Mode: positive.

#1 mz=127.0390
above 15% of base peak | 81.034 [C5H5O+], 99.044 [C5H7O2+], 109.029 [C6H5O2+], 127.039 [C6H7O3+ precursor]
below 15% | 71.013, 71.050 [C4H7O+], 81.070, 83.013 [C4H3O2+], 83.050 [C5H7O+], 84.992 [C3HO3+], 85.029 [C4H5O2+], 97.029, 110.024, 116.972
-> Ion formula C6H7O3+; adduct and structure open. RT 41 s.

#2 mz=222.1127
above 15% of base peak | 91.054 [C7H7+], 119.049 [C8H7O+], 135.044 [C8H7O2+], 163.039 [C9H7O3+], 178.123 [C11H16NO+], 222.113 [C12H16NO3+ precursor]
below 15% | 107.049 [C7H7O+], 118.041 [C8H6O+•], 176.108, 194.117, 198.969, 204.103, 216.980
-> Ion formula C12H16NO3+; adduct and structure open. RT 42 s.

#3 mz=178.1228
above 15% of base peak | 91.054 [C7H7+], 119.049 [C8H7O+], 150.055, 178.123 [C11H16NO+ precursor]
below 15% | 80.050, 88.022, 94.065, 95.049, 109.029, 122.060 [C7H8NO+], 132.081, 135.032, 136.076, 146.036, 150.091 [C9H12NO+], 160.076, 172.942, 172.956
-> Ion formula C11H16NO+; adduct and structure open. RT 43 s.

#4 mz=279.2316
above 15% of base peak | 81.070 [C6H9+], 95.086 [C7H11+], 109.101 [C8H13+], 123.117 [C9H15+], 219.057, 279.232 [C18H31O2+ precursor]
below 15% | 79.054 [C6H7+], 93.070 [C7H9+], 107.086 [C8H11+], 119.086 [C9H11+], 121.101, 131.085 [C10H11+], 135.117 [C10H15+], 137.133 [C10H17+], 149.024, 173.133, 223.169 [C14H23O2+], 261.221 [C18H29O+]
-> [M+H]+ of C18H30O2. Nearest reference: FA 18:3; the fit is partial. RT 46 s.

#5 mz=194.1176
above 15% of base peak | 135.044 [C8H7O2+], 194.118 [C11H16NO2+ precursor]
below 15% | 80.050, 87.044, 98.060 [C5H8NO+], 106.065, 107.049 [C7H7O+], 108.044 [C6H6NO+], 110.060, 120.081, 134.060, 136.076, 148.076 [C9H10NO+], 152.071 [C8H10NO2+], 166.087 [C9H12NO2+], 176.071, 184.957, 188.925
-> Ion formula C11H16NO2+; adduct and structure open. RT 46 s.

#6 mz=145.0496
above 15% of base peak | 71.050 [C4H7O+], 99.044 [C5H7O2+], 127.039 [C6H7O3+], 145.050 [C6H9O4+ precursor]
below 15% | 71.013, 81.034 [C5H5O+], 83.013, 84.960, 85.029 [C4H5O2+], 86.060, 101.023, 105.003, 117.021, 117.070, 122.019, 128.019, 135.031
-> Ion formula C6H9O4+; adduct and structure open. RT 61 s.

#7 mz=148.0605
above 15% of base peak | 84.045 [C4H6NO+], 102.055 [C4H8NO2+], 130.050 [C5H8NO3+]
below 15% | 85.029, 148.061 [C5H10NO4+ precursor]
-> Best structure, with high confidence: glutamic acid, NC(CCC(=O)O)C(=O)O (C5H9NO4, [M+H]+). Class: Carboxylic acids and derivatives. RT 68 s.
Ranked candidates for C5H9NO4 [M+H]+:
  94% glutamic acid, NC(CCC(=O)O)C(=O)O
  6% something else

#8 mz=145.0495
above 15% of base peak | 71.049 [C4H7O+], 85.029 [C4H5O2+], 99.044 [C5H7O2+], 127.039 [C6H7O3+], 145.050 [C6H9O4+ precursor]
below 15% | 71.013, 73.029, 81.034 [C5H5O+], 83.013, 83.049, 86.060, 87.044, 97.029 [C5H5O2+], 100.076, 101.023 [C4H5O3+], 109.029, 115.039, 128.070
-> Ion formula C6H9O4+; adduct and structure open. RT 70 s.

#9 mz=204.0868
above 15% of base peak | 84.045 [C4H6NO+], 85.029 [C4H5O2+], 96.044 [C5H6NO+], 126.055 [C6H8NO2+], 138.055 [C7H8NO2+], 204.087 [C8H14NO5+ precursor]
below 15% | 97.029 [C5H5O2+], 98.060 [C5H8NO+], 99.044, 103.039, 110.060 [C6H8NO+], 114.055 [C5H8NO2+], 144.066 [C6H10NO3+], 144.102, 145.050 [C6H9O4+], 156.066, 168.066 [C8H10NO3+], 186.076 [C8H12NO4+]
-> Ion formula C8H14NO5+; adduct and structure open. Class: Organooxygen compounds. RT 70 s.

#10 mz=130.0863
above 15% of base peak | 84.045 [C4H6NO+], 84.081 [C5H10N+], 130.086 [C6H12NO2+ precursor]
-> Ion formula C6H12NO2+; adduct and structure open. Class: Carboxylic acids and derivatives. May be an in-source fragment. RT 72 s.

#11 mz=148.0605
above 15% of base peak | 84.045 [C4H6NO+], 102.055 [C4H8NO2+], 130.050 [C5H8NO3+]
below 15% | 85.029, 148.060 [C5H10NO4+ precursor]
-> Best structure, with high confidence: glutamic acid, NC(CCC(=O)O)C(=O)O (C5H9NO4, [M+H]+). Class: Carboxylic acids and derivatives. RT 77 s.
Ranked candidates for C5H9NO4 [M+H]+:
  94% glutamic acid, NC(CCC(=O)O)C(=O)O
  6% something else

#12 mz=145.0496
above 15% of base peak | 71.049 [C4H7O+], 85.029 [C4H5O2+], 99.044 [C5H7O2+], 127.039 [C6H7O3+], 145.050 [C6H9O4+ precursor]
below 15% | 71.013, 73.029, 81.034 [C5H5O+], 83.013, 83.049, 97.029 [C5H5O2+], 101.024, 109.029, 115.039, 117.070, 121.017
-> Ion formula C6H9O4+; adduct and structure open. RT 78 s.

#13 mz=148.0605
above 15% of base peak | 84.045 [C4H6NO+], 102.055 [C4H8NO2+], 130.050 [C5H8NO3+]
below 15% | 85.029, 148.061 [C5H10NO4+ precursor]
-> Best structure, with high confidence: glutamic acid, NC(CCC(=O)O)C(=O)O (C5H9NO4, [M+H]+). Class: Carboxylic acids and derivatives. RT 85 s.
Ranked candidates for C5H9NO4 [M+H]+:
  94% glutamic acid, NC(CCC(=O)O)C(=O)O
  6% something else

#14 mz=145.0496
above 15% of base peak | 71.049 [C4H7O+], 99.044 [C5H7O2+], 127.039 [C6H7O3+], 145.050 [C6H9O4+ precursor]
below 15% | 71.013, 81.034 [C5H5O+], 83.013, 85.029 [C4H5O2+], 97.029, 101.023, 115.039, 117.070, 122.019
-> Ion formula C6H9O4+; adduct and structure open. RT 87 s.

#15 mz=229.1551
above 15% of base peak | 70.066 [C4H8N+], 142.087 [C7H12NO2+], 229.155 [C11H21N2O3+ precursor]
below 15% | 73.029 [C3H5O2+], 85.029 [C4H5O2+], 97.029 [C5H5O2+], 98.976, 114.055 [C5H8NO2+], 116.986, 119.018, 124.076 [C7H10NO+], 128.023, 134.997, 140.023, 146.997, 158.997, 170.082 [C8H12NO3+], 189.008
-> Ion formula C11H21N2O3+; adduct and structure open. RT 92 s.
Ranked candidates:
  27% Tmap, CC(C(=O)N1CCCC1C(=O)[O-])[N+](C)(C)C as [M]+
  5% C[N+](C)(C)CCC(=O)N1CCCC1C(=O)O as [M]+ (in silico)
  68% something else

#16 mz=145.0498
above 15% of base peak | 71.050 [C4H7O+], 99.044 [C5H7O2+], 127.039 [C6H7O3+], 145.050 [C6H9O4+ precursor]
below 15% | 71.013, 81.034 [C5H5O+], 83.013, 83.049, 85.029 [C4H5O2+], 97.029, 101.023, 115.039, 117.070, 122.020
-> Ion formula C6H9O4+; adduct and structure open. RT 96 s.

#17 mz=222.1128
above 15% of base peak | 91.054 [C7H7+], 119.049 [C8H7O+], 135.044 [C8H7O2+], 163.039 [C9H7O3+], 178.123 [C11H16NO+], 222.113 [C12H16NO3+ precursor]
below 15% | 84.044, 98.976, 107.049 [C7H7O+], 116.986, 118.041 [C8H6O+•], 119.018, 121.015, 126.055, 130.021, 138.055 [C7H8NO2+], 142.039, 164.985
-> Ion formula C12H16NO3+; adduct and structure open. RT 98 s.

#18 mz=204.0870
above 15% of base peak | 70.066 [C4H8N+], 84.045 [C4H6NO+], 85.029 [C4H5O2+], 103.039 [C4H7O3+], 114.055 [C5H8NO2+], 126.055 [C6H8NO2+], 158.081 [C7H12NO3+], 204.087 [C8H14NO5+ precursor]
below 15% | 73.029 [C3H5O2+], 86.060 [C4H8NO+], 96.044 [C5H6NO+], 97.029 [C5H5O2+], 99.044 [C5H7O2+], 102.055 [C4H8NO2+], 127.039 [C6H7O3+], 138.055 [C7H8NO2+], 144.066 [C6H10NO3+], 186.076 [C8H12NO4+]
-> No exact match. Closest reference: Glucosamine, NC1C(O)OC(CO)C(O)C1O ([M+H-H2O]+ 162.0761), shifted by +42.0106 (+C2H2O). 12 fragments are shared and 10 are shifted. Ion formula C8H14NO5+. The link is tentative. RT 103 s.

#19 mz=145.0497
above 15% of base peak | 71.050 [C4H7O+], 85.029 [C4H5O2+], 99.044 [C5H7O2+], 127.039 [C6H7O3+], 145.050 [C6H9O4+ precursor]
below 15% | 71.013, 73.029, 81.034 [C5H5O+], 83.013, 83.049 [C5H7O+], 84.992, 87.044, 97.029 [C5H5O2+], 99.008, 101.024, 109.028, 115.039, 117.070
-> Ion formula C6H9O4+; adduct and structure open. RT 105 s.

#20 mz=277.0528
above 15% of base peak | 259.043 [C8H12NaO8+], 277.053 [C8H14NaO9+ precursor]
below 15% | 79.055 [C6H7+], 84.081, 93.070, 121.102, 124.985 [C3H2NaO4+], 129.003 [CH5O7+], 129.016 [C3H6NaO4+], 135.117, 147.014, 151.000, 169.011 [C5H6NaO5+], 171.026 [C5H8NaO5+], 173.030 [C3H9O8+], 197.042 [C7H10NaO5+], 231.036, 241.032
-> Ion C8H14NaO9+, likely [M+Na]+ of C8H14O9; structure open. RT 109 s.

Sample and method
Species named by the depositors: Solanum lycopersicum
Acquired on: Q Exactive
Sample: extract: methanol-water (1:1); method: Scherzo column, positive ESI, Q Exactive
Project: Tomato Endophyte Positive Mode
MassIVE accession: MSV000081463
